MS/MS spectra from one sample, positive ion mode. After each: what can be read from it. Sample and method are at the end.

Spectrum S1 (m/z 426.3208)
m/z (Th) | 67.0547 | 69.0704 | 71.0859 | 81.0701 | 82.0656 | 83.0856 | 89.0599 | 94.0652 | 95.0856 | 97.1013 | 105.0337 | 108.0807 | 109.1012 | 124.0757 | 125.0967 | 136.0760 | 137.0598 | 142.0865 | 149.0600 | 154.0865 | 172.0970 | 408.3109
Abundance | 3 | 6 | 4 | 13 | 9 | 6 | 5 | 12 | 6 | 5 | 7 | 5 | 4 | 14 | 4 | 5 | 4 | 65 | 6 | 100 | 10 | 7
annotation | - | C5H9+ | C5H11+ | C6H9+ | C5H8N+ | C6H11+ | - | C6H8N+ | C7H11+ | C7H13+ | C7H5O+ | C7H10N+ | C8H13+ | C7H10NO+ | C8H13O+ | C8H10NO+ | - | C7H12NO2+ | C9H9O2+ | C8H12NO2+ | C8H14NO3+ | C24H42NO4+ (H2O lost)
Identity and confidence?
Ion formula probably C24H44NO5+. (p = 0.69). RT = 4.9 min

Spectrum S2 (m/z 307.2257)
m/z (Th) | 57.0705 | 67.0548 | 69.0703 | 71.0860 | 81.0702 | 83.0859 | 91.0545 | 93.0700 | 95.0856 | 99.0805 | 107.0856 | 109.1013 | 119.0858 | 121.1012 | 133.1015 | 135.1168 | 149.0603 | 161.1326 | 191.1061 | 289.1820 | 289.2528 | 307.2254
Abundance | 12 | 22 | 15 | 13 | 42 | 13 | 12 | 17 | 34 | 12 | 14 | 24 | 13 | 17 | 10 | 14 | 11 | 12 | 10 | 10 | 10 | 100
annotation | C4H9+ | C5H7+ | C5H9+ | C5H11+ | C6H9+ | C6H11+ | C7H7+ | C7H9+ | C7H11+ | C6H11O+ | C8H11+ | C8H13+ | C9H11+ | C9H13+ | C10H13+ | C10H15+ | C9H9O2+ | C12H17+ | C12H15O2+ | - | - | C19H31O3+ (precursor)
Identity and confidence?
The ion is C19H31O3+. (p = 1.00). RT = 5.3 min

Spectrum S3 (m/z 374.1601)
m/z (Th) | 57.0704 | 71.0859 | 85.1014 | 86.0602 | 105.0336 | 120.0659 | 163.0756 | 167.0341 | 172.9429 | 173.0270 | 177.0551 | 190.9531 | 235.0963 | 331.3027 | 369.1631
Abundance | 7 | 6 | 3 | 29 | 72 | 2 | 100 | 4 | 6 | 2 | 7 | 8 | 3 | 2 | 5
annotation | C4H9+ | C5H11+ | - | - | C7H5O+ | - | C10H11O2+ | C8H7O4+ | - | - | C10H9O3+ | - | - | - | -
Annotation?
The ion is C20H24NO6+. Class: Benzene and substituted derivatives. (p = 0.93). RT = 5.3 min

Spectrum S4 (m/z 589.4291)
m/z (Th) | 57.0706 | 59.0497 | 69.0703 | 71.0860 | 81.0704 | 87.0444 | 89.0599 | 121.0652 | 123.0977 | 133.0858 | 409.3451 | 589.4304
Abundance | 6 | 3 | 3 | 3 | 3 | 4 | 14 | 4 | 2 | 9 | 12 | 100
annotation | C4H9+ | C3H7O+ | C5H9+ | C5H11+ | C6H9+ | C4H7O2+ | C4H9O2+ | C8H9O+ | - | C6H13O3+ | - | C30H62NaO9+ (precursor)
Identity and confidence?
C30H62NaO9+; most likely C30H62O9 as [M+Na]+. No structure assigned. Class: Organooxygen compounds. Another ion of the same compound would help confirm this. (p = 0.91). RT = 6.3 min

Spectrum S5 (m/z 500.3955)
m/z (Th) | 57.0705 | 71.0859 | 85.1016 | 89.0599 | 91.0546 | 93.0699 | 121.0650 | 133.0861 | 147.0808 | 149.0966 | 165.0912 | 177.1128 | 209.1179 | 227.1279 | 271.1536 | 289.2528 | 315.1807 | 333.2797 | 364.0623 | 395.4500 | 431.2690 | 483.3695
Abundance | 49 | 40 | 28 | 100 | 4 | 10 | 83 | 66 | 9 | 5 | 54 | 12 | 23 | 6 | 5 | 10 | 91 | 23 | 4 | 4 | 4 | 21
annotation | C4H9+ | C5H11+ | C6H13+ | - | - | C7H9+ | C8H9O+ | - | C10H11O+ | C10H13O+ | C10H13O2+ | - | C12H17O3+ | C12H19O4+ | C14H23O5+ | - | C16H27O6+ | - | - | - | - | C28H51O6+ (NH3 lost)
What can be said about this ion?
The ion is C28H54NO6+. Class: Benzene and substituted derivatives. (p = 0.96). RT = 6.4 min

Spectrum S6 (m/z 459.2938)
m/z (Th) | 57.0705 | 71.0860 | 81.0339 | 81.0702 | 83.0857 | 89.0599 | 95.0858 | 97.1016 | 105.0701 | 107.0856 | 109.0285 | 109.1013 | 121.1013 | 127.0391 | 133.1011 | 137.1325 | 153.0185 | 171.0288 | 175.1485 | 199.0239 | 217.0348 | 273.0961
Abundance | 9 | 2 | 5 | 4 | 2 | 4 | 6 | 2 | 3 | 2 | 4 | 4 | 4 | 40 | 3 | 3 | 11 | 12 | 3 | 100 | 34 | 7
annotation | C4H9+ | - | C5H5O+ | - | - | - | C7H11+ | - | - | - | C6H5O2+ | C8H13+ | - | C6H7O3+ | - | - | C7H5O4+ | C7H7O5+ | - | C8H7O6+ | C8H9O7+ | -
Which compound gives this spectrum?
C24H43O8+; most likely C24H42O8 as [M+H]+. No structure assigned. Class: Carboxylic acids and derivatives. (p = 0.93). RT = 6.5 min.
Chance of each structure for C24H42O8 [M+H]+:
tetrabutyl butane-1,2,3,4-tetracarboxylate, CCCCOC(=O)CC(C(=O)OCCCC)C(CC(=O)OCCCC)C(=O)OCCCC 0.37
tetrakis(2-methylpropyl) butane-1,2,3,4-tetracarboxylate, CC(C)COC(=O)CC(C(=O)OCC(C)C)C(CC(=O)OCC(C)C)C(=O)OCC(C)C 0.13
tetrabutan-2-yl butane-1,2,3,4-tetracarboxylate, CCC(C)OC(=O)CC(C(=O)OC(C)CC)C(CC(=O)OC(C)CC)C(=O)OC(C)CC 0.04
tetratert-butyl butane-1,2,3,4-tetracarboxylate, CC(C)(C)OC(=O)CC(C(=O)OC(C)(C)C)C(CC(=O)OC(C)(C)C)C(=O)OC(C)(C)C 0.03
not listed 0.43

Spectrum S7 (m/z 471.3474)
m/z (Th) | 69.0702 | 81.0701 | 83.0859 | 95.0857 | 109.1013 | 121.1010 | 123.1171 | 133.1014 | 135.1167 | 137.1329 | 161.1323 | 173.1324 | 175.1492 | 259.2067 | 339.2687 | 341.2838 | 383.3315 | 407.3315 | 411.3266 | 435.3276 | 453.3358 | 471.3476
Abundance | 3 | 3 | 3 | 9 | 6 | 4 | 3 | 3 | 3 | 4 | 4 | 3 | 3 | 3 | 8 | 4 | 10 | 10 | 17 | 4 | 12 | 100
annotation | C5H9+ | C6H9+ | C6H11+ | C7H11+ | C8H13+ | C9H13+ | C9H15+ | C10H13+ | C10H15+ | C10H17+ | C12H17+ | C13H17+ | C13H19+ | C18H27O+ | C24H35O+ | C24H37O+ | C27H43O+ (C3H4O3 lost) | C29H43O+ (CH2O2 + H2O lost) | C28H43O2+ (C2H4O2 lost) | C30H43O2+ (2 H2O lost) | C30H45O3+ (H2O lost) | C30H47O4+ (precursor)
Which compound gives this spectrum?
The ion is C30H47O4+. (p = 0.99). RT = 6.5 min

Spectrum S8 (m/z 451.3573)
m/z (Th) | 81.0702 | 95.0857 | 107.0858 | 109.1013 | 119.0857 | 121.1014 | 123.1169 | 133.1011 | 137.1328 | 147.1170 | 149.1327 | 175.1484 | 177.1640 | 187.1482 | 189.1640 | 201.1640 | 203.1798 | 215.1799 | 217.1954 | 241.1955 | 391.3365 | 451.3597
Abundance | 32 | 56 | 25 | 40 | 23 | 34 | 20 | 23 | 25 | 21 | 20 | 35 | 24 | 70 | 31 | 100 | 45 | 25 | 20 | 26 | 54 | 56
annotation | C6H9+ | C7H11+ | C8H11+ | C8H13+ | C9H11+ | C9H13+ | C9H15+ | C10H13+ | C10H17+ | C11H15+ | C11H17+ | C13H19+ | C13H21+ | C14H19+ | C14H21+ | C15H21+ | C15H23+ | C16H23+ | C16H25+ | C18H25+ | C29H43+ (C2H4O2 lost) | C31H47O2+ (precursor)
Annotation?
The ion is C31H47O2+. Class: Prenol lipids. (p = 1.00). RT = 7.0 min

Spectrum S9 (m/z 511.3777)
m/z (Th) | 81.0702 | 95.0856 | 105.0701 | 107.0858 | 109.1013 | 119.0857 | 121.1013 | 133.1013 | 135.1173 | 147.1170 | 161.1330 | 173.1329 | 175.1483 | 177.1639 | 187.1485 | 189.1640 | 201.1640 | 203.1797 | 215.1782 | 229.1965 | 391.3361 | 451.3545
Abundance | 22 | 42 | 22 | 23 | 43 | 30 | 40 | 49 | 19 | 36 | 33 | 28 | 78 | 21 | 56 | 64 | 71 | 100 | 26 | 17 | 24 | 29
annotation | C6H9+ | C7H11+ | C8H9+ | C8H11+ | C8H13+ | C9H11+ | C9H13+ | C10H13+ | C10H15+ | C11H15+ | C12H17+ | C13H17+ | C13H19+ | C13H21+ | C14H19+ | C14H21+ | C15H21+ | C15H23+ | - | - | C29H43+ | -
Best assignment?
The ion is C33H51O4+. Class: Prenol lipids. (p = 1.00). RT = 7.0 min

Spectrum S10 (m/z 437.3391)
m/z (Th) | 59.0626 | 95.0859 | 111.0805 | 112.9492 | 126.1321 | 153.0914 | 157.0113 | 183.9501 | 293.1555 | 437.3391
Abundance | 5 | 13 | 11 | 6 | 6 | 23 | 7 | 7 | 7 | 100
annotation | - | C7H11+ | C7H11O+ | - | - | C9H13O2+ | - | - | - | C28H46NaO2+ (precursor)
Which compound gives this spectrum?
The ion is C28H46NaO2+. Another ion of the same compound would help confirm this. (p = 0.93). RT = 7.4 min

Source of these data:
Organism or sample type: Homo sapiens
MS platform: Q Exactive
Preparation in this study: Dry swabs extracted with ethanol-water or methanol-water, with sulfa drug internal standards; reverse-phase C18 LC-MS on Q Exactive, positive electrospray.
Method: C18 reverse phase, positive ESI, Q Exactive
Extract: methanol-water (4:1)
Time: day 11
Treatment: bacteriophage therapy with antibiotics
Material: saliva swab
Clinical group: Staphylococcus aureus device infection
Title: Bacteriophage
